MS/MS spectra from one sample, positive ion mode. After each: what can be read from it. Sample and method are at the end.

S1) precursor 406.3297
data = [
    (89.0603,0.185),
    (90.9773,0.045),
    (133.0862,0.072),
    (360.3237,1.000,"C22H43NNaO+ loss of CH2O2"),
    (361.3273,0.232),
    (406.3286,0.217,"precursor")
]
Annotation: Ion formula C23H45NNaO3+; adduct and structure open. Another ion of the same compound would help confirm this. (p = 0.90). Retention time: 3.4 min.

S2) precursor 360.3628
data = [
    (58.0660,0.071,"C3H8N+"),
    (91.0548,0.343,"C7H7+"),
    (92.0581,0.021),
    (232.9281,0.014),
    (250.9384,0.014),
    (268.3000,0.342,"C18H38N+ loss of C7H8"),
    (269.3034,0.052),
    (360.3625,1.000,"precursor")
]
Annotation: [M]+ of C25H46N: Cetalkonium, CCCCCCCCCCCCCCCC[N+](C)(C)Cc1ccccc1, or an isomer much like it. Likely class: Benzene and substituted derivatives. (p = 0.96). Retention time: 3.2 min.
Ranked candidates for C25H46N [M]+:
Cetalkonium, CCCCCCCCCCCCCCCC[N+](C)(C)Cc1ccccc1 (0.96)
not listed (0.04)

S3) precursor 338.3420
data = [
    (57.0707,0.465,"C4H9+"),
    (67.0550,0.153,"C5H7+"),
    (69.0706,0.544,"C5H9+"),
    (71.0862,0.437,"C5H11+"),
    (81.0705,0.505,"C6H9+"),
    (83.0861,0.923,"C6H11+"),
    (85.1018,0.309,"C6H13+"),
    (95.0860,0.652,"C7H11+"),
    (97.0653,0.247,"C6H9O+"),
    (97.1016,1.000,"C7H13+"),
    (100.0761,0.350,"C5H10NO+"),
    (107.0859,0.235,"C8H11+"),
    (109.1015,0.507,"C8H13+"),
    (111.0808,0.286,"C7H11O+"),
    (111.1171,0.609,"C8H15+"),
    (114.0917,0.461,"C6H12NO+"),
    (121.1014,0.454,"C9H13+"),
    (123.1170,0.253),
    (125.0963,0.250,"C8H13O+"),
    (125.1327,0.208,"C9H17+"),
    (128.1071,0.289,"C7H14NO+"),
    (135.1169,0.519,"C10H15+"),
    (139.1118,0.213,"C9H15O+"),
    (149.1326,0.364,"C11H17+"),
    (163.1481,0.241,"C12H19+"),
    (303.3044,0.305,"C22H39+ loss of H2O + NH3"),
    (321.3151,0.206,"C22H41O+ loss of NH3"),
    (338.3418,0.333,"precursor")
]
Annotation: C22H43NO, seen as [M+H]+: FA 22:1 amide. The chain is known only by its carbons and double bonds. Retention time: 3.2 min.

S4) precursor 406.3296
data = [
    (360.3238,1.000,"C22H43NNaO+ loss of CH2O2"),
    (361.3273,0.194),
    (406.3295,0.201,"precursor")
]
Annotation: Ion formula C23H45NNaO3+; adduct and structure open. Another ion of the same compound would help confirm this. (p = 0.97). Retention time: 3.1 min.

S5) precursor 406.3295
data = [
    (90.9771,0.041),
    (115.0869,0.049),
    (360.3237,1.000,"C22H43NNaO+ loss of CH2O2"),
    (361.3270,0.215),
    (406.3288,0.229,"precursor")
]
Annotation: Ion formula C23H45NNaO3+; adduct and structure open. Another ion of the same compound would help confirm this. (p = 0.97). Retention time: 3.3 min.

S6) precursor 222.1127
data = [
    (58.0660,0.377,"C3H8N+"),
    (59.0738,0.042),
    (90.9772,0.156),
    (91.0547,0.059,"C7H7+"),
    (119.0494,0.629,"C8H7O+"),
    (120.0528,0.051),
    (135.0442,0.072,"C8H7O2+ loss of C4H9NO"),
    (149.0235,0.104,"C8H5O3+ loss of C4H11N"),
    (163.0390,0.197,"C9H7O3+ loss of C3H9N"),
    (178.1228,0.734,"C11H16NO+ loss of CO2"),
    (179.1264,0.080),
    (222.1125,1.000,"precursor")
]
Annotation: Ion formula C12H16NO3+; adduct and structure open. (p = 1.00). Retention time: 3.5 min.
Ranked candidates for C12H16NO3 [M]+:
C[N+](C)(C)CC(=O)c1ccc(C(=O)O)cc1 (in silico) (0.09)
C[N+](C)(C)C(C(=O)O)C(=O)c1ccccc1 (in silico) (0.07)
not listed (0.84)

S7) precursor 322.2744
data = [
    (62.0609,0.141,"C2H8NO+"),
    (67.0550,0.104,"C5H7+"),
    (69.0706,0.216,"C5H9+"),
    (71.0863,0.310,"C5H11+"),
    (81.0706,0.266,"C6H9+"),
    (83.0862,0.291,"C6H11+"),
    (93.0705,0.123,"C7H9+"),
    (95.0860,0.386,"C7H11+"),
    (97.1017,0.310,"C7H13+"),
    (99.0809,0.349,"C6H11O+"),
    (107.0859,0.152,"C8H11+"),
    (109.1016,0.333,"C8H13+"),
    (111.1171,0.151,"C8H15+"),
    (121.1014,0.195,"C9H13+"),
    (123.1171,0.161),
    (135.1168,0.209,"C10H15+"),
    (142.1230,0.107,"C8H16NO+"),
    (149.1324,0.130,"C11H17+"),
    (154.1225,0.095,"C9H16NO+"),
    (165.1277,0.178,"C11H17O+"),
    (175.1480,0.158,"C13H19+"),
    (193.1587,0.107,"C13H21O+"),
    (198.1492,0.131,"C11H20NO2+"),
    (224.2010,0.365,"C14H26NO+ loss of C6H10O"),
    (291.2320,1.000,"C19H31O2+ loss of CH5N"),
    (292.2355,0.177),
    (299.0621,0.141),
    (322.2741,0.253,"precursor")
]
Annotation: Ion C20H36NO2+, likely [M+H]+ of C20H35NO2; structure open. Likely class: Fatty Acyls. (p = 0.91). Retention time: 3.5 min.
Ranked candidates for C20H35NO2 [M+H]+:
CCCCCc1cc(C)c(CCCCCCCCC(=O)NC)o1 (in silico) (0.10)
not listed (0.90)

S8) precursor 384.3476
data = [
    (57.0707,0.200,"C4H9+"),
    (69.0707,0.236,"C5H9+"),
    (71.0863,0.210,"C5H11+"),
    (81.0706,0.304,"C6H9+"),
    (83.0861,0.456,"C6H11+"),
    (85.1017,0.159,"C6H13+"),
    (95.0861,0.375,"C7H11+"),
    (97.1017,0.523,"C7H13+"),
    (100.0762,0.182,"C5H10NO+"),
    (109.1015,0.307,"C8H13+"),
    (111.0809,0.154,"C7H11O+"),
    (111.1173,0.324,"C8H15+"),
    (114.0916,0.256,"C6H12NO+"),
    (121.1015,0.270,"C9H13+"),
    (123.1170,0.200),
    (128.1071,0.162,"C7H14NO+"),
    (135.1172,0.261,"C10H15+"),
    (149.1328,0.233,"C11H17+"),
    (163.1480,0.165,"C12H19+"),
    (165.1276,0.241,"C11H17O+"),
    (232.9283,0.346),
    (250.9391,0.414),
    (291.2319,0.877),
    (292.2350,0.212),
    (303.3050,0.255,"C22H39+ loss of CH7NO3"),
    (321.3158,0.255,"C22H41O+ loss of CH5NO2"),
    (324.3261,1.000,"C21H42NO+ loss of C2H4O2"),
    (338.3419,0.321,"C22H44NO+ loss of CH2O2")
]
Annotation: Ion formula C23H46NO3+; adduct and structure open. (p = 0.92). Retention time: 3.5 min.

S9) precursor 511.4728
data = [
    (57.0708,0.673,"C4H9+"),
    (71.0863,1.000,"C5H11+"),
    (80.9486,0.127),
    (85.1018,0.837,"C6H13+"),
    (86.1053,0.045),
    (89.0603,0.320),
    (90.9772,0.085),
    (99.1174,0.129,"C7H15+"),
    (101.0602,0.479,"C5H9O2+"),
    (105.0704,0.042,"C8H9+"),
    (107.9672,0.053),
    (111.0445,0.346,"C6H7O2+"),
    (113.1330,0.063,"C8H17+"),
    (127.1484,0.042,"C9H19+"),
    (129.0549,0.713,"C6H9O3+"),
    (133.0861,0.186),
    (147.0654,0.591,"C6H11O4+")
]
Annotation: Ion formula C32H63O4+; adduct and structure open. Likely class: Fatty Acyls. (p = 0.98). Retention time: 3.1 min.

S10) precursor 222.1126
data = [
    (58.0660,0.375,"C3H8N+"),
    (59.0738,0.041),
    (90.9773,0.153),
    (91.0547,0.068,"C7H7+"),
    (119.0495,0.615,"C8H7O+"),
    (120.0528,0.045),
    (135.0442,0.064,"C8H7O2+ loss of C4H9NO"),
    (149.0234,0.104,"C8H5O3+ loss of C4H11N"),
    (163.0391,0.195,"C9H7O3+ loss of C3H9N"),
    (178.1228,0.739,"C11H16NO+ loss of CO2"),
    (179.1263,0.078),
    (222.1125,1.000,"precursor")
]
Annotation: Ion formula C12H16NO3+; adduct and structure open. (p = 1.00). Retention time: 2.9 min.
Ranked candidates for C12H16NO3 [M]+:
C[N+](C)(C)CC(=O)c1ccc(C(=O)O)cc1 (in silico) (0.09)
C[N+](C)(C)C(C(=O)O)C(=O)c1ccccc1 (in silico) (0.07)
not listed (0.84)

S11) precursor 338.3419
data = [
    (57.0707,0.391,"C4H9+"),
    (69.0707,0.533,"C5H9+"),
    (71.0863,0.410,"C5H11+"),
    (81.0706,0.455,"C6H9+"),
    (83.0862,0.888,"C6H11+"),
    (85.1018,0.307,"C6H13+"),
    (95.0860,0.576,"C7H11+"),
    (97.0653,0.258,"C6H9O+"),
    (97.1017,1.000,"C7H13+"),
    (100.0762,0.334,"C5H10NO+"),
    (107.0859,0.198,"C8H11+"),
    (109.1015,0.475,"C8H13+"),
    (111.0808,0.262,"C7H11O+"),
    (111.1172,0.592,"C8H15+"),
    (114.0917,0.407,"C6H12NO+"),
    (121.1014,0.391,"C9H13+"),
    (123.1172,0.278),
    (125.0964,0.264,"C8H13O+"),
    (125.1328,0.175,"C9H17+"),
    (128.1071,0.267,"C7H14NO+"),
    (135.1170,0.552,"C10H15+"),
    (139.1119,0.193,"C9H15O+"),
    (142.1227,0.153,"C8H16NO+"),
    (149.1326,0.391,"C11H17+"),
    (163.1482,0.234,"C12H19+"),
    (303.3050,0.275,"C22H39+ loss of H2O + NH3"),
    (321.3146,0.206),
    (338.3417,0.286,"precursor")
]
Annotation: Ion formula C22H44NO+; adduct and structure open. Likely class: Fatty Acyls. (p = 0.98). Retention time: 3.4 min.

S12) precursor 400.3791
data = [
    (57.0708,0.049,"C4H9+"),
    (71.0863,0.070,"C5H11+"),
    (73.0292,0.031,"C3H5O2+"),
    (80.9485,0.090),
    (82.9457,0.037),
    (85.0291,0.215,"C4H5O2+"),
    (85.1018,0.045,"C6H13+"),
    (88.0763,0.074,"C4H10NO+"),
    (89.0604,0.085),
    (90.9772,0.028),
    (98.1041,0.020),
    (101.0602,0.058,"C5H9O2+"),
    (107.9675,0.023),
    (111.0445,0.030,"C6H7O2+"),
    (115.0869,0.021),
    (129.0549,0.090,"C6H9O3+"),
    (132.1021,0.034,"C6H14NO2+"),
    (133.0861,0.057),
    (147.0655,0.062),
    (150.1127,0.093,"C6H16NO3+"),
    (250.9392,0.034),
    (338.3062,0.022,"C21H40NO2+ loss of C3H10O"),
    (338.3417,0.318,"C22H44NO+ loss of C2H6O2"),
    (339.3466,0.042),
    (340.3217,0.051,"C21H42NO2+ loss of C3H8O"),
    (382.3691,0.027,"C24H48NO2+ loss of H2O"),
    (400.3792,1.000,"precursor")
]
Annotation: Ion formula C24H50NO3+; adduct and structure open. (p = 0.96). Retention time: 3.1 min.

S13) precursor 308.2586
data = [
    (59.0499,0.041,"C3H7O+"),
    (71.0863,0.106,"C5H11+"),
    (80.9486,0.044),
    (81.0705,0.107,"C6H9+"),
    (83.0862,0.043,"C6H11+"),
    (90.9771,0.052),
    (95.0860,0.151,"C7H11+"),
    (99.0809,0.156,"C6H11O+"),
    (107.0859,0.064,"C8H11+"),
    (109.0652,0.045,"C7H9O+"),
    (109.1015,0.109,"C8H13+"),
    (119.0855,0.043,"C9H11+"),
    (121.1015,0.060,"C9H13+"),
    (123.1170,0.044),
    (133.1014,0.052,"C10H13+"),
    (135.1172,0.049,"C10H15+"),
    (149.1329,0.047,"C11H17+"),
    (165.1275,0.231,"C11H17O+"),
    (175.1483,0.075,"C13H19+"),
    (193.1586,0.061,"C13H21O+"),
    (235.1691,0.080,"C15H23O2+ loss of C4H11N"),
    (256.9048,0.134),
    (274.9151,0.135),
    (291.2318,1.000,"C19H31O2+ loss of NH3"),
    (292.2354,0.184),
    (308.2585,0.062,"precursor")
]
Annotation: Ion formula C19H34NO2+; adduct and structure open. (p = 0.97). Retention time: 3.3 min.

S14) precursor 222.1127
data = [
    (58.0660,0.376,"C3H8N+"),
    (59.0738,0.041),
    (90.9772,0.169),
    (91.0547,0.062,"C7H7+"),
    (119.0495,0.626,"C8H7O+"),
    (120.0527,0.045),
    (135.0442,0.070,"C8H7O2+ loss of C4H9NO"),
    (149.0235,0.109,"C8H5O3+ loss of C4H11N"),
    (163.0391,0.201,"C9H7O3+ loss of C3H9N"),
    (178.1228,0.729,"C11H16NO+ loss of CO2"),
    (179.1263,0.080),
    (222.1125,1.000,"precursor")
]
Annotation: Ion formula C12H16NO3+; adduct and structure open. (p = 1.00). Retention time: 3.1 min.
Ranked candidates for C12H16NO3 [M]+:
C[N+](C)(C)CC(=O)c1ccc(C(=O)O)cc1 (in silico) (0.09)
C[N+](C)(C)C(C(=O)O)C(=O)c1ccccc1 (in silico) (0.07)
not listed (0.84)

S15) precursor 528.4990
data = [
    (57.0707,0.069,"C4H9+"),
    (71.0862,0.099,"C5H11+"),
    (80.9484,0.139),
    (85.1017,0.090,"C6H13+"),
    (89.0602,0.151),
    (90.9770,0.100),
    (102.0918,1.000),
    (103.0953,0.055),
    (129.0549,0.063,"C6H9O3+"),
    (133.0860,0.087),
    (147.0652,0.068,"C6H11O4+"),
    (232.9281,0.069),
    (250.9387,0.054)
]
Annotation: Ion formula C32H66NO4+; adduct and structure open. Another ion of the same compound would help confirm this. (p = 0.91). Retention time: 3.6 min.

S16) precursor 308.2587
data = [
    (71.0863,0.100,"C5H11+"),
    (81.0706,0.079,"C6H9+"),
    (90.9772,0.048),
    (93.0705,0.043,"C7H9+"),
    (95.0861,0.102,"C7H11+"),
    (99.0809,0.178,"C6H11O+"),
    (107.0859,0.049,"C8H11+"),
    (109.1016,0.082,"C8H13+"),
    (119.0858,0.046,"C9H11+"),
    (121.1015,0.046,"C9H13+"),
    (135.1171,0.049,"C10H15+"),
    (149.1324,0.042,"C11H17+"),
    (165.1276,0.210,"C11H17O+"),
    (175.1485,0.105,"C13H19+"),
    (193.1590,0.065,"C13H21O+"),
    (235.1695,0.082,"C15H23O2+ loss of C4H11N"),
    (256.9052,0.090),
    (274.9148,0.114),
    (291.2320,1.000,"C19H31O2+ loss of NH3"),
    (292.2354,0.188),
    (308.2588,0.074,"precursor")
]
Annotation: Ion formula C19H34NO2+; adduct and structure open. (p = 0.97). Retention time: 3.4 min.

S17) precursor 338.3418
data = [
    (57.0708,0.460,"C4H9+"),
    (69.0707,0.520,"C5H9+"),
    (71.0863,0.413,"C5H11+"),
    (81.0706,0.484,"C6H9+"),
    (83.0862,0.919,"C6H11+"),
    (85.1018,0.265,"C6H13+"),
    (95.0861,0.587,"C7H11+"),
    (97.0654,0.250,"C6H9O+"),
    (97.1017,1.000,"C7H13+"),
    (100.0762,0.352,"C5H10NO+"),
    (107.0860,0.224,"C8H11+"),
    (109.1016,0.496,"C8H13+"),
    (111.0809,0.292,"C7H11O+"),
    (111.1172,0.571,"C8H15+"),
    (114.0918,0.428,"C6H12NO+"),
    (121.1015,0.397,"C9H13+"),
    (123.1172,0.264),
    (125.0963,0.250,"C8H13O+"),
    (125.1328,0.183,"C9H17+"),
    (128.1072,0.252,"C7H14NO+"),
    (135.1171,0.558,"C10H15+"),
    (139.1119,0.164,"C9H15O+"),
    (149.1327,0.421,"C11H17+"),
    (163.1483,0.211,"C12H19+"),
    (283.1694,0.214),
    (303.3048,0.293,"C22H39+ loss of H2O + NH3"),
    (321.3153,0.187,"C22H41O+ loss of NH3"),
    (338.3416,0.292,"precursor")
]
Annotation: [M+H]+ of FA 22:1 amide, C22H43NO; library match, given at the level the spectrum supports. Retention time: 3.1 min.

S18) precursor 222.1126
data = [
    (58.0659,0.356,"C3H8N+"),
    (59.0738,0.029),
    (90.9772,0.160),
    (91.0547,0.060,"C7H7+"),
    (119.0494,0.607,"C8H7O+"),
    (120.0526,0.041),
    (135.0441,0.064,"C8H7O2+ loss of C4H9NO"),
    (149.0233,0.099,"C8H5O3+ loss of C4H11N"),
    (163.0390,0.195,"C9H7O3+ loss of C3H9N"),
    (178.1227,0.713,"C11H16NO+ loss of CO2"),
    (179.1261,0.079),
    (222.1123,1.000,"precursor")
]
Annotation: Ion formula C12H16NO3+; adduct and structure open. (p = 1.00). Retention time: 3.3 min.
Ranked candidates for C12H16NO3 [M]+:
C[N+](C)(C)CC(=O)c1ccc(C(=O)O)cc1 (in silico) (0.09)
C[N+](C)(C)C(C(=O)O)C(=O)c1ccccc1 (in silico) (0.07)
not listed (0.84)

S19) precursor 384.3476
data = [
    (57.0707,0.169,"C4H9+"),
    (69.0707,0.212,"C5H9+"),
    (71.0863,0.204,"C5H11+"),
    (81.0705,0.311,"C6H9+"),
    (83.0862,0.479,"C6H11+"),
    (85.1017,0.164,"C6H13+"),
    (95.0861,0.339,"C7H11+"),
    (97.0652,0.146,"C6H9O+"),
    (97.1017,0.561,"C7H13+"),
    (100.0761,0.194,"C5H10NO+"),
    (102.0920,0.142,"C5H12NO+"),
    (109.1016,0.252,"C8H13+"),
    (111.0808,0.148,"C7H11O+"),
    (111.1172,0.303,"C8H15+"),
    (114.0919,0.189,"C6H12NO+"),
    (121.1015,0.195,"C9H13+"),
    (123.1173,0.194),
    (125.0963,0.133,"C8H13O+"),
    (125.1328,0.160,"C9H17+"),
    (128.1073,0.162,"C7H14NO+"),
    (135.1169,0.310,"C10H15+"),
    (149.1326,0.265,"C11H17+"),
    (232.9283,0.353),
    (250.9390,0.478),
    (303.3047,0.213,"C22H39+ loss of CH7NO3"),
    (321.3154,0.227,"C22H41O+ loss of CH5NO2"),
    (324.3264,1.000,"C21H42NO+ loss of C2H4O2"),
    (338.3416,0.278,"C22H44NO+ loss of CH2O2")
]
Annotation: Ion formula C23H46NO3+; adduct and structure open. (p = 0.99). Retention time: 3.1 min.

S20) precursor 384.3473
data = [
    (57.0707,0.166,"C4H9+"),
    (69.0706,0.234,"C5H9+"),
    (71.0862,0.177,"C5H11+"),
    (81.0705,0.295,"C6H9+"),
    (83.0861,0.391,"C6H11+"),
    (85.1018,0.194,"C6H13+"),
    (95.0861,0.265,"C7H11+"),
    (97.1016,0.480,"C7H13+"),
    (100.0761,0.163,"C5H10NO+"),
    (109.1015,0.249,"C8H13+"),
    (111.0808,0.120,"C7H11O+"),
    (111.1172,0.283,"C8H15+"),
    (114.0916,0.203,"C6H12NO+"),
    (121.1012,0.201,"C9H13+"),
    (123.1170,0.252),
    (125.1326,0.124,"C9H17+"),
    (128.1072,0.210,"C7H14NO+"),
    (135.1171,0.263,"C10H15+"),
    (139.1118,0.125,"C9H15O+"),
    (149.1326,0.217,"C11H17+"),
    (163.1482,0.142,"C12H19+"),
    (232.9281,0.368),
    (250.9389,0.423),
    (303.3050,0.282,"C22H39+ loss of CH7NO3"),
    (320.2948,0.305,"C21H38NO+ loss of C2H8O2"),
    (321.3164,0.206,"C22H41O+ loss of CH5NO2"),
    (324.3261,1.000,"C21H42NO+ loss of C2H4O2"),
    (338.3417,0.299,"C22H44NO+ loss of CH2O2")
]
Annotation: Ion formula C23H46NO3+; adduct and structure open. (p = 0.99). Retention time: 3.3 min.

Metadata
Species: Mus musculus
MS platform: Q Exactive Plus
Study design: Neuro-2a cells were exposed to the neonicotinoids imidacloprid and acetamiprid at two doses, alongside untreated controls. Non-targeted lipidomics and metabolomics were used to assess changes in cellular profiles.
Treatment: imidacloprid
Material: cells
Strain: Neuro-2a
Study: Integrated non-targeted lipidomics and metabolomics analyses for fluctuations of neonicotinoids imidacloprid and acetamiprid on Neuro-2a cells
